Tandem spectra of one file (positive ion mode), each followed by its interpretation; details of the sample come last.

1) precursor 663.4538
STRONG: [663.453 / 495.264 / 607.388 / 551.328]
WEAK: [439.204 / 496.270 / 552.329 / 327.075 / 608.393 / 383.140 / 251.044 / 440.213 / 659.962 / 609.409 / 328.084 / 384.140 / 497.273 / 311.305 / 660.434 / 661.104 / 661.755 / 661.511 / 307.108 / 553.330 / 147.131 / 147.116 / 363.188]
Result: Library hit: Tris(2,4-di-tert-butylphenyl)phosphate; C42H63O4P; [M+H]+; O(c1ccc(C(C)(C)C)cc1C(C)(C)C)P(=O)(Oc1ccc(C(C)(C)C)cc1C(C)(C)C)Oc1ccc(C(C)(C)C)cc1C(C)(C)C. (Organic acids and derivatives > Organic phosphoric acids and derivatives). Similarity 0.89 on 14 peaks. Observed at 10.1 min.
Fragment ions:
495.264 C30H40O4P+
607.388 C38H56O4P+ (C4H8 lost)
663.453 precursor

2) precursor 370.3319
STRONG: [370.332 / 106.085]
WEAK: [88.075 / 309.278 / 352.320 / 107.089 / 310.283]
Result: Lipid FA 18:1 amide of diethanolamine (C22H43NO3, [M+H]+); chains and positions are not fixed. Estimated probability 0.91. Observed at 6.6 min.
Fragment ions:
88.075 C4H10NO+
106.085 C4H12NO2+
309.278 C20H37O2+ (C2H7NO lost)
352.320 C22H42NO2+ (H2O lost)
370.332 precursor

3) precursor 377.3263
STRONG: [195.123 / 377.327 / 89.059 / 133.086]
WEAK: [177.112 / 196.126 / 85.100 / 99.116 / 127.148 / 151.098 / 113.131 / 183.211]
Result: C21H45O5+; most likely C21H44O5 as [M+H]+. No structure assigned. Class: Organooxygen compounds. Estimated probability 0.98. Observed at 6.6 min.
Candidates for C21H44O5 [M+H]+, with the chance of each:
0.43 2-[2-[2-(2-tridecoxyethoxy)ethoxy]ethoxy]ethanol, CCCCCCCCCCCCCOCCOCCOCCOCCO
0.05 2-[2-[2-[2-(11-methyldodecoxy)ethoxy]ethoxy]ethoxy]ethanol, CC(C)CCCCCCCCCCOCCOCCOCCOCCO
0.52 none of these
Fragment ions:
99.116 C7H15+
113.131 C8H17+
127.148 C9H19+
195.123 C8H19O5+
377.327 precursor

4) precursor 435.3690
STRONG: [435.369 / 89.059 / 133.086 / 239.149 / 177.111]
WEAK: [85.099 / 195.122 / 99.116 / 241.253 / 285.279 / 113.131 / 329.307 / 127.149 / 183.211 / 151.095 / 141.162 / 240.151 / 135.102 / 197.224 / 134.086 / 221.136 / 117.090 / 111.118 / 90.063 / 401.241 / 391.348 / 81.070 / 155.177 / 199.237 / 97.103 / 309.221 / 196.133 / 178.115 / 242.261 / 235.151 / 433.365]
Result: C24H51O6+; most likely C24H50O6 as [M+H]+. No structure assigned. Class: Organooxygen compounds. Estimated probability 0.98. Observed at 7.1 min.
Candidates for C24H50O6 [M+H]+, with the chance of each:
0.47 CCCCCCCCCCCCCCOCCOCCOCCOCCOCCO
0.53 none of these
Fragment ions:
81.070 C6H9+
99.116 C7H15+
117.090 C6H13O2+
135.102 C6H15O3+
141.162 C10H21+
151.095 C6H15O4+
183.211 C13H27+
195.122 C8H19O5+
285.279 C18H37O2+
435.369 precursor

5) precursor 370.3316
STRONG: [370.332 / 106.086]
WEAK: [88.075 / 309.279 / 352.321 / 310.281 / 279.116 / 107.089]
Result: Lipid FA 18:1 amide of diethanolamine (C22H43NO3, [M+H]+); chains and positions are not fixed. Estimated probability 0.91. Observed at 6.6 min.
Fragment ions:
88.075 C4H10NO+
106.086 C4H12NO2+
370.332 precursor

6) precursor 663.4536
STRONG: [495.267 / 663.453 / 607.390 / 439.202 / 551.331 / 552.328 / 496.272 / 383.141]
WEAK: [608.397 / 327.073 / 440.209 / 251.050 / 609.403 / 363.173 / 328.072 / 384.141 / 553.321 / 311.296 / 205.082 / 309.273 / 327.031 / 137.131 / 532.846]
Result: Level 2: Tris(2,4-di-tert-butylphenyl)phosphate | C42H63O4P | [M+H]+ | CC(C)(C)c1ccc(OP(=O)(Oc2ccc(C(C)(C)C)cc2C(C)(C)C)Oc2ccc(C(C)(C)C)cc2C(C)(C)C)c(C(C)(C)C)c1 A positional isomer or stereoisomer could give the same spectrum. (Organic acids and derivatives / Organic phosphoric acids and derivatives). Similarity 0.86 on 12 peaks. Observed at 10.1 min.
Fragment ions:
439.202 C26H32O4P+
440.209 C26H33O4P+•
607.390 C38H56O4P+ (C4H8 lost)
608.397 C38H57O4P+•
663.453 precursor

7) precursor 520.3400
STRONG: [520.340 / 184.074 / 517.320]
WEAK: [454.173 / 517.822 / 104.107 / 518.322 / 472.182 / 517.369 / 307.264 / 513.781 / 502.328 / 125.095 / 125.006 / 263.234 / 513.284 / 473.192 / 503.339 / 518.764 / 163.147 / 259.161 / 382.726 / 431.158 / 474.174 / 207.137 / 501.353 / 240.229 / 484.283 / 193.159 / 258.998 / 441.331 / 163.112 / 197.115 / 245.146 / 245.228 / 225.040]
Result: LPC 18:2, C26H50NO7P, [M+H]+; lysophosphatidylcholine by its class-specific fragments. Observed at 5.8 min.
Fragment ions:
104.107 C5H14NO+
125.095 C8H13O+
163.147 C12H19+
207.137 C13H19O2+
502.328 C26H49NO6P+ (H2O lost)
520.340 precursor

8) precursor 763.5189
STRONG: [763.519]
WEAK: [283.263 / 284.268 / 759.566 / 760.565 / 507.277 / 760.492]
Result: Unknown. Observed at 7.3 min.

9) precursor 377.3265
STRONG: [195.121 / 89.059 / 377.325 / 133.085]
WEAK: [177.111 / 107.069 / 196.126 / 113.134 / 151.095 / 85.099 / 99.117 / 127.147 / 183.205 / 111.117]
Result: C21H45O5+; most likely C21H44O5 as [M+H]+. No structure assigned. Class: Organooxygen compounds. Estimated probability 0.97. Observed at 6.7 min.
Candidates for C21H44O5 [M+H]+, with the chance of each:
0.43 2-[2-[2-(2-tridecoxyethoxy)ethoxy]ethoxy]ethanol, CCCCCCCCCCCCCOCCOCCOCCOCCO
0.05 2-[2-[2-[2-(11-methyldodecoxy)ethoxy]ethoxy]ethoxy]ethanol, CC(C)CCCCCCCCCCOCCOCCOCCOCCO
0.52 none of these
Fragment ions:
99.117 C7H15+
107.069 C4H11O3+
127.147 C9H19+
151.095 C6H15O4+
195.121 C8H19O5+
377.325 precursor

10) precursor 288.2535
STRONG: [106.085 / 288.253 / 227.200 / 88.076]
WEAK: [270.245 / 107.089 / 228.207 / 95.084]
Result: [M+H]+ of C16H33NO3: Lauryl diethanolamide, CCCCCCCCCCCC(=O)N(CCO)CCO, or an isomer much like it. Class: Fatty Acyls. Estimated probability 0.97. Observed at 5.1 min.
Candidates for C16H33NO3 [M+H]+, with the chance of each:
0.16 Lauryl diethanolamide, CCCCCCCCCCCC(=O)N(CCO)CCO
0.84 none of these
Fragment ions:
88.076 C4H10NO+
106.085 C4H12NO2+
227.200 C14H27O2+ (C2H7NO lost)
288.253 precursor

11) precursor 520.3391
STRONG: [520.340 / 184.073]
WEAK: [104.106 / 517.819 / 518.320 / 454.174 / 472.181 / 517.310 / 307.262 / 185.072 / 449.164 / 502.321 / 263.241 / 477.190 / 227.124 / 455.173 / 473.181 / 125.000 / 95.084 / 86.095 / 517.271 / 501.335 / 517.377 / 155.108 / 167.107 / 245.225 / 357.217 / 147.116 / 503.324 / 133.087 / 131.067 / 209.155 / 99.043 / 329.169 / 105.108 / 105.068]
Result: [M+H]+ of LPC 18:2, C26H50NO7P (rule-based lipid annotation). Observed at 5.9 min.
Fragment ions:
86.095 C5H12N+
95.084 C7H11+
104.106 C5H14NO+
125.000 C2H6O4P+
184.073 C5H15NO4P+
307.262 C20H35O2+
520.340 precursor

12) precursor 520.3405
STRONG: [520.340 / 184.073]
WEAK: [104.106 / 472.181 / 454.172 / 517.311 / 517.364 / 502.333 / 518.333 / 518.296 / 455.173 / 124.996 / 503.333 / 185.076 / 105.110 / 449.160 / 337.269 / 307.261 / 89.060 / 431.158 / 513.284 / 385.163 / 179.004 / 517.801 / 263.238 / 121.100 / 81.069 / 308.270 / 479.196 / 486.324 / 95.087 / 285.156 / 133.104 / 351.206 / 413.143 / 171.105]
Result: Level 3: LPC 18:2 | C26H50NO7P | [M+H]+. Observed at 5.9 min.
Fragment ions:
104.106 C5H14NO+
121.100 C9H13+
184.073 C5H15NO4P+
307.261 C20H35O2+
520.340 precursor

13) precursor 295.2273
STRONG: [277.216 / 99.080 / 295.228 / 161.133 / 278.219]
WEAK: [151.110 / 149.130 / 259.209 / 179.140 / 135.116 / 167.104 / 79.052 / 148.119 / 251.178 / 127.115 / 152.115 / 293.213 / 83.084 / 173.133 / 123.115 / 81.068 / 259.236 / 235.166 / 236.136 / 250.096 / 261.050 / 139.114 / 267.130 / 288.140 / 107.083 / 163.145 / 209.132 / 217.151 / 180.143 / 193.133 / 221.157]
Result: Composition C18H31O3+; not identified further. Estimated probability 0.99. Observed at 5.9 min.
Fragment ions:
83.084 C6H11+
99.080 C6H11O+
123.115 C9H15+
135.116 C10H15+
161.133 C12H17+
277.216 C18H29O2+ (H2O lost)
295.228 precursor

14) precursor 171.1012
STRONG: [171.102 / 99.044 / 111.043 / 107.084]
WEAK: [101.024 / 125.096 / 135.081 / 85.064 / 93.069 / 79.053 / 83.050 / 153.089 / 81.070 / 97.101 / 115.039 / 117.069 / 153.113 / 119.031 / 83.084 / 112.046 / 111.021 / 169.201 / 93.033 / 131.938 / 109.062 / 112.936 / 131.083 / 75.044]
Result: C9H15O3+; most likely C9H14O3 as [M+H]+. No structure assigned. Estimated probability 0.95. Observed at 3.9 min.
Fragment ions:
79.053 C6H7+ (C3H8O3 lost)
81.070 C6H9+ (C3H6O3 lost)
85.064 C5H9O+ (C4H6O2 lost)
93.033 C6H5O+ (C3H10O2 lost)
93.069 C7H9+ (C2H6O3 lost)
97.101 C7H13+ (C2H2O3 lost)
99.044 C5H7O2+ (C4H8O lost)
101.024 C4H5O3+ (C5H10 lost)
107.084 C8H11+ (CH2O2 + H2O lost)
115.039 C5H7O3+ (C4H8 lost)
117.069 C9H9+ (3 H2O lost)
125.096 C8H13O+ (CH2O2 lost)
171.102 precursor

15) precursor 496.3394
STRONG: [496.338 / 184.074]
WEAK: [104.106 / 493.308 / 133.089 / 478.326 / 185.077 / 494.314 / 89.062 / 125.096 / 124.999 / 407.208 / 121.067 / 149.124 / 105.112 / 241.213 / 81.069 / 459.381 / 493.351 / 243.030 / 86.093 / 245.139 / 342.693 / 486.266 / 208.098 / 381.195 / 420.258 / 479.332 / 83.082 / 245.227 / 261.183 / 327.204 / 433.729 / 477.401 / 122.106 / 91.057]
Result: [M+H]+ of LPC 16:0, C24H50NO7P (rule-based lipid annotation). The spectrum gives chain length, not branching or attachment site. Observed at 6.2 min.
Fragment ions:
81.069 C6H9+
104.106 C5H14NO+
124.999 C2H6O4P+
125.096 C8H13O+
478.326 C24H49NO6P+ (H2O lost)
496.338 precursor

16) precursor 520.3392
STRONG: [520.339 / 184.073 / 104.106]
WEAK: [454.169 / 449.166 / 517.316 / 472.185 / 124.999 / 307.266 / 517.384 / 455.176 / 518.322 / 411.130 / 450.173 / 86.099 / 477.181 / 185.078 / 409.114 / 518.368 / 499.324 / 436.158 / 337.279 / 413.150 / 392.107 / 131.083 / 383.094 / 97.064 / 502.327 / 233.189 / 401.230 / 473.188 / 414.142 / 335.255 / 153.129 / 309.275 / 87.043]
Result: Level 3: LPC 18:2 | C26H50NO7P | [M+H]+. Double-bond position and branching are not determined. Observed at 5.9 min.
Fragment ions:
97.064 C6H9O+
104.106 C5H14NO+
124.999 C2H6O4P+
184.073 C5H15NO4P+
233.189 C16H25O+
502.327 C26H49NO6P+ (H2O lost)
520.339 precursor

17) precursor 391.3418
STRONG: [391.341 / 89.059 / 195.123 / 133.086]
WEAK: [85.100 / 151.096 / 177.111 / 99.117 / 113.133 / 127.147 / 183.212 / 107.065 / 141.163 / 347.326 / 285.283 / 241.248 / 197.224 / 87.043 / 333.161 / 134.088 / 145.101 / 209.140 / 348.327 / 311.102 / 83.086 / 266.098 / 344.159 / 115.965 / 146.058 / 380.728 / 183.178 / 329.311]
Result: C22H47O5+; most likely C22H46O5 as [M+H]+. No structure assigned. Class: Organooxygen compounds. Estimated probability 0.97. Observed at 7.2 min.
Candidates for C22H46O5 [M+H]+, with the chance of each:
0.48 2-[2-[2-(2-tetradecoxyethoxy)ethoxy]ethoxy]ethanol, CCCCCCCCCCCCCCOCCOCCOCCOCCO
0.52 none of these
Fragment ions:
85.100 C6H13+
87.043 C4H7O2+
99.117 C7H15+
113.133 C8H17+
127.147 C9H19+
141.163 C10H21+
151.096 C6H15O4+
391.341 precursor

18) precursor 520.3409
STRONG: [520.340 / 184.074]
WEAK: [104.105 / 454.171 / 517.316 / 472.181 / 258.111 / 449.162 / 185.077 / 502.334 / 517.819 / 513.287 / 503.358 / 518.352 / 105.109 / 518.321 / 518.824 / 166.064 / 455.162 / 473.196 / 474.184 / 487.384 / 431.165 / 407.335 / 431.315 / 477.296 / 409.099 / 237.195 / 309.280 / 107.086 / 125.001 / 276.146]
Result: lysophosphatidylcholine; LPC 18:2; C26H50NO7P; [M+H]+. Observed at 5.8 min.
Fragment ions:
166.064 C12H8N+
258.111 C15H16NO3+
520.340 precursor

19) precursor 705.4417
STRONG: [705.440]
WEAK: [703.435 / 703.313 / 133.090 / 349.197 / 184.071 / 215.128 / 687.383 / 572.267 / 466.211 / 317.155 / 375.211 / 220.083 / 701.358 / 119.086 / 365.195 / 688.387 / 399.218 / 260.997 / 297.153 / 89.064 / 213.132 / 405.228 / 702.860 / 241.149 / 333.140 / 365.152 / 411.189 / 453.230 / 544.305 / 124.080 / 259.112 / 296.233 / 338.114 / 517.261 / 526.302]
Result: Not annotated. Observed at 4.3 min.
